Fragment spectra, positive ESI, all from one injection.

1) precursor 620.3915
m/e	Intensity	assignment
184.073	100.0	C5H15NO4P+
341.145	19.4
343.142	9.6
342.149	6.6
277.216	5.5
86.097	5.3	C5H12N+
104.107	4.9	C5H14NO+
185.077	3.1
323.134	2.8
311.190	2.7
-> Ion formula C31H59NO9P+; adduct and structure open. Likely class: Glycerophospholipids. Estimated probability 0.97. Elutes at 27.0 min.

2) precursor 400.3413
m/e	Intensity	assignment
57.071	100.0	C4H9+
95.086	96.2	C7H11+
81.070	85.5	C6H9+
69.071	75.4	C5H9+
71.086	72.3	C5H11+
357.140	64.9
321.140	60.0
83.086	59.3	C6H11+
320.144	59.1
85.102	47.0	C6H13+
-> Ion formula C23H46NO4+; adduct and structure open. Likely class: Glycerolipids. Estimated probability 0.99. Elutes at 33.1 min.

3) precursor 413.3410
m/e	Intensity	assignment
395.331	100.0	C28H43O+ (H2O lost)
109.101	62.4	C8H13+
377.320	52.1	C28H41+ (2 H2O lost)
119.086	48.0	C9H11+
111.081	43.1	C7H11O+
95.086	36.6	C7H11+
147.117	32.0	C11H15+
123.117	28.9	C9H15+
287.237	26.6	C20H31O+
137.096	25.7	C9H13O+
-> Likely formula C28H44O2 ([M+H]+, ion C28H45O2+). Estimated probability 0.87. Elutes at 31.7 min.

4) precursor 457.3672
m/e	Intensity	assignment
251.164	100.0	C15H23O3+
187.148	10.0	C14H19+
252.167	8.1
205.158	8.0	C14H21O+
129.052	7.6
59.050	5.6	C3H7O+
121.101	5.4	C9H13+
145.101	5.1	C11H13+
191.179	5.1	C14H23+
95.086	4.6	C7H11+
-> Ion formula C30H49O3+; adduct and structure open. Estimated probability 1.00. Elutes at 25.1 min.

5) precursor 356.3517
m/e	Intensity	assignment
296.295	100.0	C19H38NO+ (C3H8O lost)
338.341	71.8
60.045	67.8	C2H6NO+
81.070	17.7	C6H9+
69.071	16.7	C5H9+
95.086	15.3	C7H11+
320.330	15.1
83.086	14.5	C6H11+
91.058	13.5
57.071	12.3	C4H9+
-> Likely formula C22H45NO2 ([M+H]+, ion C22H46NO2+). Estimated probability 0.98. Elutes at 28.4 min.

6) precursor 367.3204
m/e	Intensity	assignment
59.050	100.0	C3H7O+
367.320	23.7	C23H43O3+ precursor
83.086	21.7	C6H11+
117.091	17.8	C6H13O2+
95.086	16.2	C7H11+
57.034	15.5	C3H5O+
69.071	15.1	C5H9+
339.220	14.4
81.070	14.4	C6H9+
57.071	13.4	C4H9+
-> Ion formula C23H43O3+; adduct and structure open. Likely class: Glycerolipids. Estimated probability 1.00. Elutes at 35.7 min.

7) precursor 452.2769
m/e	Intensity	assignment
311.258	100.0	C19H35O3+
62.061	13.3	C2H8NO+
312.261	12.2
89.060	10.6	C4H9O2+
312.193	9.5	C13H31NO5P+
320.083	7.6
90.977	7.5
104.107	7.5	C5H14NO+
83.086	7.1	C6H11+
280.263	7.1
-> Ion formula C21H43NO7P+; adduct and structure open. Likely class: Glycerophospholipids. Estimated probability 1.00. Elutes at 27.5 min.

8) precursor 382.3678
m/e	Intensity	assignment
364.357	100.0	C24H46NO+ (H2O lost)
334.346	18.1
369.211	14.7
274.872	14.6
95.086	14.2	C7H11+
81.070	14.1	C6H9+
365.360	12.7
101.060	11.8	C5H9O2+
346.347	9.6	C24H44N+ (2 H2O lost)
59.050	9.4	C3H7O+
-> Likely formula C24H47NO2 ([M+H]+, ion C24H48NO2+). Estimated probability 0.96. Elutes at 28.7 min.

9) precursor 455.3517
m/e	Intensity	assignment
455.352	100.0	C30H47O3+ precursor
69.071	94.3	C5H9+
437.341	55.4	C30H45O2+ (H2O lost)
109.101	52.3	C8H13+
203.143	44.0	C14H19O+
419.331	43.6	C30H43O+ (2 H2O lost)
95.086	35.7	C7H11+
249.148	33.3
121.101	28.6	C9H13+
269.190	26.9	C19H25O+
-> Ion formula C30H47O3+; adduct and structure open. Estimated probability 1.00. Elutes at 30.9 min.

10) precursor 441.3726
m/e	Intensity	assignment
59.050	100.0	C3H7O+
117.091	38.5	C6H13O2+
201.164	35.9	C15H21+
109.101	35.8	C8H13+
311.189	34.9
139.015	33.2
81.070	31.6	C6H9+
95.086	27.0	C7H11+
98.984	21.7
66.884	21.1
-> Ion formula C30H49O2+; adduct and structure open. Estimated probability 0.96. Elutes at 27.8 min.

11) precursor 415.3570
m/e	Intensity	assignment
275.237	100.0	C19H31O+
397.347	11.6	C28H45O+ (H2O lost)
276.240	9.3
121.101	7.9	C9H13+
379.336	6.9	C28H43+ (2 H2O lost)
289.253	5.4	C20H33O+
135.117	5.3	C10H15+
123.117	5.2	C9H15+
119.086	5.1	C9H11+
415.356	5.0	C28H47O2+ precursor
-> Likely formula C28H46O2 ([M+H]+, ion C28H47O2+). Estimated probability 0.87. Elutes at 34.9 min.

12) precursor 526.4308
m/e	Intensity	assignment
89.060	100.0
133.086	63.9
101.060	18.2	C5H9O2+
177.112	13.7
57.071	8.6	C4H9+
71.086	7.3	C5H11+
59.050	7.0	C3H7O+
104.107	6.5
85.102	3.5
363.289	2.8
-> Likely formula C27H56O8 ([M+NH4]+, ion C27H60NO8+). Likely class: Organooxygen compounds. Estimated probability 0.94. Elutes at 24.8 min.
Structure candidates for C27H56O8 [M+NH4]+, most likely first: CCCCCCCCCCCCCOCCOCCOCCOCCOCCOCCOCCO (0.19); CCCCCCCCCCCC(C)OCCOCCOCCOCCOCCOCCOCCO (in silico) (0.10); other (0.71)

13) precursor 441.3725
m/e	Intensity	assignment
235.169	100.0	C15H23O2+
441.372	15.6	C30H49O2+ precursor
59.050	12.9	C3H7O+
189.164	9.3	C14H21+
236.173	6.5
81.070	5.0	C6H9+
139.015	4.9
86.097	4.8
117.091	4.2	C6H13O2+
184.073	4.1
-> Ion formula C30H49O2+; adduct and structure open. Estimated probability 0.93. Elutes at 36.0 min.

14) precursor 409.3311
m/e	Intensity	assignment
101.060	100.0	C5H9O2+
317.284	47.9	C22H37O+ (C3H8O3 lost)
81.019	28.8	CH5O4+
95.086	24.6	C7H11+
81.070	22.9	C6H9+
109.101	18.8	C8H13+
67.055	16.9	C5H7+
135.117	14.5	C10H15+
59.050	13.9	C3H7O+
121.101	13.7	C9H13+
-> Ion formula C25H45O4+; adduct and structure open. Estimated probability 1.00. Elutes at 34.5 min.

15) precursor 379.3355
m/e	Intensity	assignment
379.336	100.0	C28H43+ precursor
309.258	10.1	C23H33+ (C5H10 lost)
297.257	9.1	C22H33+ (C6H10 lost)
283.242	6.9	C21H31+ (C7H12 lost)
95.086	6.8	C7H11+
123.117	6.5	C9H15+
109.101	6.5	C8H13+
255.211	6.1	C19H27+
269.226	5.8
323.273	4.3	C24H35+ (C4H8 lost)
-> Ion formula C28H43+; adduct and structure open. Estimated probability 0.93. Elutes at 32.1 min.

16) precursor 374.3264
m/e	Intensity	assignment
265.252	100.0	C18H33O+
339.289	96.7
95.086	57.8	C7H11+
247.242	55.6	C18H31+
121.101	51.0	C9H13+
135.117	49.9	C10H15+
109.101	47.3	C8H13+
81.070	43.2	C6H9+
83.086	41.5	C6H11+
97.102	34.3	C7H13+
-> Likely formula C21H40O4 ([M+NH4]+, ion C21H44NO4+). Likely class: Glycerolipids. Estimated probability 0.98. Elutes at 30.1 min.

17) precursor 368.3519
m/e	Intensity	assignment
350.342	100.0	C23H44NO+ (H2O lost)
59.050	23.4	C3H7O+
101.060	17.9	C5H9O2+
320.331	13.4
332.331	12.7	C23H42N+ (2 H2O lost)
95.086	9.7	C7H11+
351.345	9.7
74.061	9.0	C3H8NO+
81.070	8.9	C6H9+
355.196	7.0
-> Likely formula C23H45NO2 ([M+H]+, ion C23H46NO2+). Estimated probability 0.97. Elutes at 25.8 min.

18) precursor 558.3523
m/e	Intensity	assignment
104.107	100.0	C5H14NO+
499.279	84.7
59.050	60.6	C3H7O+
146.982	23.5	C2H5NaO4P+
86.097	22.8	C5H12N+
117.091	22.4	C6H13O2+
184.073	11.1
500.286	9.1
353.305	7.1
89.060	6.0
-> Likely formula C27H54NO7P ([M+Na]+, ion C27H54NNaO7P+). Likely class: Glycerophospholipids. Estimated probability 0.96. Elutes at 28.9 min.

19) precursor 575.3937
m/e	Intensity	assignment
109.101	100.0	C8H13+
95.086	83.7	C7H11+
395.331	66.3	C28H43O+
104.107	53.2
85.029	52.6	C4H5O2+
321.141	39.8
377.320	38.6	C28H41+
69.071	38.3	C5H9+
243.174	36.3	C17H23O+
123.117	34.2	C9H15+
-> Ion formula C34H55O7+; adduct and structure open. Estimated probability 0.95. Elutes at 28.8 min.

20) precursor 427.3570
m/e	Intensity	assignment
395.331	100.0	C28H43O+ (CH4O lost)
377.321	21.5	C28H41+ (CH6O2 lost)
59.050	21.2	C3H7O+
109.101	20.4	C8H13+
269.226	18.1
101.060	16.9	C5H9O2+
121.101	15.7	C9H13+
69.071	15.4	C5H9+
81.070	15.3	C6H9+
396.335	15.3
-> Ion formula C29H47O2+; adduct and structure open. Estimated probability 1.00. Elutes at 29.8 min.

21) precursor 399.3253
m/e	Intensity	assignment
111.117	100.0	C8H15+
69.070	93.4	C5H9+
71.086	55.5	C5H11+
109.101	42.7	C8H13+
57.071	40.9	C4H9+
129.055	39.5
95.086	32.0	C7H11+
85.102	31.1	C6H13+
81.070	29.3	C6H9+
59.050	29.2	C3H7O+
-> Ion formula C27H43O2+; adduct and structure open. Estimated probability 0.99. Elutes at 30.6 min.

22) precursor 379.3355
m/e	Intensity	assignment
379.336	100.0	C28H43+ precursor
297.257	42.7	C22H33+ (C6H10 lost)
309.258	35.0	C23H33+ (C5H10 lost)
243.211	13.6	C18H27+
109.101	10.9	C8H13+
173.133	10.3	C13H17+
269.226	9.9
81.070	8.9	C6H9+
161.132	8.4	C12H17+
95.086	7.9	C7H11+
-> Ion formula C28H43+; adduct and structure open. Estimated probability 0.93. Elutes at 28.7 min.

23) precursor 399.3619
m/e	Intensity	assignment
69.071	100.0	C5H9+
111.117	88.7	C8H15+
109.101	54.4	C8H13+
95.086	49.6	C7H11+
137.132	47.1	C10H17+
57.071	43.4	C4H9+
129.054	38.2
81.070	36.8	C6H9+
71.086	35.9	C5H11+
381.349	29.2
-> Ion formula C28H47O+; adduct and structure open. Likely class: Steroids and steroid derivatives. Estimated probability 1.00. Elutes at 31.4 min.

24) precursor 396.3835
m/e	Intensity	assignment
74.061	100.0	C3H8NO+
69.071	34.0	C5H9+
111.117	20.4	C8H15+
396.384	14.1	C25H50NO2+ precursor
109.102	13.7	C8H13+
95.086	11.9	C7H11+
342.796	11.4
81.070	9.1	C6H9+
302.867	8.8
59.050	8.2	C3H7O+
-> Ion formula C25H50NO2+; adduct and structure open. Estimated probability 0.98. Elutes at 31.7 min.

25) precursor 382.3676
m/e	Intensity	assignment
364.357	100.0	C24H46NO+ (H2O lost)
95.086	15.6	C7H11+
274.872	15.0
81.070	12.0	C6H9+
342.796	11.9
346.346	11.6	C24H44N+ (2 H2O lost)
334.348	11.1	C23H44N+ (CH4O2 lost)
71.086	10.8	C5H11+
59.050	10.6	C3H7O+
83.086	10.5	C6H11+
-> Likely formula C24H47NO2 ([M+H]+, ion C24H48NO2+). Estimated probability 0.96. Elutes at 29.1 min.

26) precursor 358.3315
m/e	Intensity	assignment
296.295	100.0	C19H38NO+ (C2H6O2 lost)
297.298	35.8
95.086	19.8	C7H11+
81.070	16.2	C6H9+
83.086	12.4	C6H11+
69.071	11.6	C5H9+
109.102	11.3	C8H13+
97.102	9.7	C7H13+
57.071	8.4	C4H9+
67.055	8.3	C5H7+
-> Ion formula C21H44NO3+; adduct and structure open. Estimated probability 0.98. Elutes at 34.3 min.

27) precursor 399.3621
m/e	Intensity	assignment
69.071	100.0	C5H9+
111.117	86.1	C8H15+
71.086	52.8	C5H11+
381.350	51.2
57.071	47.6	C4H9+
215.179	42.8	C16H23+
95.086	42.6	C7H11+
109.101	33.5	C8H13+
83.086	33.4	C6H11+
227.179	33.2	C17H23+
-> Ion formula C28H47O+; adduct and structure open. Likely class: Steroids and steroid derivatives. Estimated probability 1.00. Elutes at 31.1 min.

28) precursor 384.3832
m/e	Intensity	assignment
59.050	100.0	C3H7O+
366.373	62.7	C24H48NO+ (H2O lost)
60.045	50.1	C2H6NO+
117.091	36.2	C6H13O2+
95.086	14.7	C7H11+
324.326	12.5	C21H42NO+ (C3H8O lost)
57.071	12.3	C4H9+
83.086	11.5	C6H11+
348.363	10.7	C24H46N+ (2 H2O lost)
276.869	10.7
-> Likely formula C24H49NO2 ([M+H]+, ion C24H50NO2+). Estimated probability 0.94. Elutes at 30.9 min.

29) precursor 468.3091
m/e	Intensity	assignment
101.060	100.0	C5H9O2+
327.289	65.4	C20H39O3+
89.060	30.2	C4H9O2+
59.050	21.1	C3H7O+
133.086	13.6	C6H13O3+
57.071	13.6	C4H9+
184.074	12.6	C5H15NO4P+
104.108	12.1	C5H14NO+
71.086	12.0	C5H11+
62.061	10.4	C2H8NO+
-> Ion formula C22H47NO7P+; adduct and structure open. Likely class: Glycerophospholipids. Estimated probability 0.99. Elutes at 29.2 min.

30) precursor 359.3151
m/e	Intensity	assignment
57.071	100.0	C4H9+
71.086	93.5	C5H11+
95.086	74.6	C7H11+
85.102	61.6	C6H13+
109.102	44.9	C8H13+
81.070	42.1	C6H9+
341.305	40.0	C21H41O3+ (H2O lost)
97.102	38.1	C7H13+
297.298	31.7
83.086	28.4	C6H11+
-> [M+H]+ of MG 18:0, C21H42O4; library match, given at the level the spectrum supports. The spectrum gives chain length, not branching or attachment site. Compound class: monoacylglycerol. Elutes at 35.0 min.

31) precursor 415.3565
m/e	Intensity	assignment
397.346	100.0	C28H45O+ (H2O lost)
69.071	59.1	C5H9+
251.075	51.2
109.101	38.1	C8H13+
95.086	35.1	C7H11+
381.190	33.3
161.133	31.9	C12H17+
144.997	30.6
255.071	30.0
111.117	28.2	C8H15+
-> Ion formula C28H47O2+; adduct and structure open. Likely class: Steroids and steroid derivatives. Estimated probability 0.99. Elutes at 32.5 min.

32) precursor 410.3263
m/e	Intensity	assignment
101.060	100.0	C5H9O2+
365.202	58.7
383.213	55.0
95.086	28.4	C7H11+
81.070	26.1	C6H9+
119.086	24.5	C9H11+
186.994	23.1
57.071	22.6	C4H9+
135.117	21.2	C10H15+
109.102	20.7	C8H13+
-> Likely formula C24H40O4 ([M+NH4]+, ion C24H44NO4+). Estimated probability 0.93. Elutes at 29.1 min.

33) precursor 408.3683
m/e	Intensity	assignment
89.060	100.0
133.086	38.2
101.060	36.8	C5H9O2+
71.086	25.2	C5H11+
57.071	24.9	C4H9+
195.123	19.6	C8H19O5+
85.102	15.8	C6H13+
107.071	8.9	C4H11O3+
69.071	6.4	C5H9+
59.050	5.6	C3H7O+
-> Likely formula C22H46O5 ([M+NH4]+, ion C22H50NO5+). Likely class: Organooxygen compounds. Estimated probability 0.91. Elutes at 29.5 min.
Structure candidates for C22H46O5 [M+NH4]+, most likely first: 2-[2-[2-(2-tetradecoxyethoxy)ethoxy]ethoxy]ethanol, CCCCCCCCCCCCCCOCCOCCOCCOCCO (0.45); other (0.55)

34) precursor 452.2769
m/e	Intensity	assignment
311.258	100.0	C19H35O3+
89.060	20.0	C4H9O2+
62.061	14.0	C2H8NO+
133.086	12.2	C6H13O3+
312.261	11.4
104.107	9.3	C5H14NO+
67.026	7.3
184.074	7.2	C5H15NO4P+
59.050	6.9	C3H7O+
81.070	6.8	C6H9+
-> Ion formula C21H43NO7P+; adduct and structure open. Likely class: Glycerophospholipids. Estimated probability 0.99. Elutes at 28.9 min.

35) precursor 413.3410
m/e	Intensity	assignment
273.221	100.0	C19H29O+
161.096	63.2	C11H13O+
395.330	27.1
121.101	20.1	C9H13+
109.101	19.4	C8H13+
413.338	19.3	C28H45O2+ precursor
135.080	17.9	C9H11O+
135.117	16.1	C10H15+
119.086	14.4	C9H11+
123.117	12.6	C9H15+
-> Ion formula C28H45O2+; adduct and structure open. Estimated probability 1.00. Elutes at 31.3 min.

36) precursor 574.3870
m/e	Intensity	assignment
184.073	100.0	C5H15NO4P+
104.107	70.4	C5H14NO+
86.097	11.0	C5H12N+
556.376	5.0	C30H55NO6P+ (H2O lost)
146.981	3.7
60.082	2.7
125.000	2.6
185.077	2.5
258.110	2.2
-> Likely formula C30H56NO7P ([M+H]+, ion C30H57NO7P+). Likely class: Glycerophospholipids. Estimated probability 0.97. Elutes at 30.7 min.

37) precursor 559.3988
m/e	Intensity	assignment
85.029	100.0	C4H5O2+
379.335	92.0
267.211	79.2	C20H27+
109.101	68.2	C8H13+
59.050	67.8	C3H7O+
227.179	62.0	C17H23+
159.117	57.1	C12H15+
127.039	55.8	C6H7O3+
147.117	54.5	C11H15+
95.086	44.1	C7H11+
-> Ion formula C34H55O6+; adduct and structure open. Likely class: Steroids and steroid derivatives. Estimated probability 0.93. Elutes at 25.9 min.

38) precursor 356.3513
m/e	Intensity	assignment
338.341	100.0	C22H44NO+ (H2O lost)
60.045	87.8	C2H6NO+
296.295	62.4	C19H38NO+ (C3H8O lost)
74.061	33.5	C3H8NO+
83.086	32.8	C6H11+
321.141	32.8
81.070	31.3	C6H9+
95.086	30.0	C7H11+
97.102	29.3	C7H13+
57.071	27.1	C4H9+
-> Likely formula C22H45NO2 ([M+H]+, ion C22H46NO2+). Estimated probability 0.94. Elutes at 27.0 min.

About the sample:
Species: Bathymodiolus azoricus
Acquired on: Q Exactive
Preparation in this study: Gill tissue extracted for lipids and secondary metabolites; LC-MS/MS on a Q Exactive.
Material: gill tissue
Title: Bathymodiolus comp
Repository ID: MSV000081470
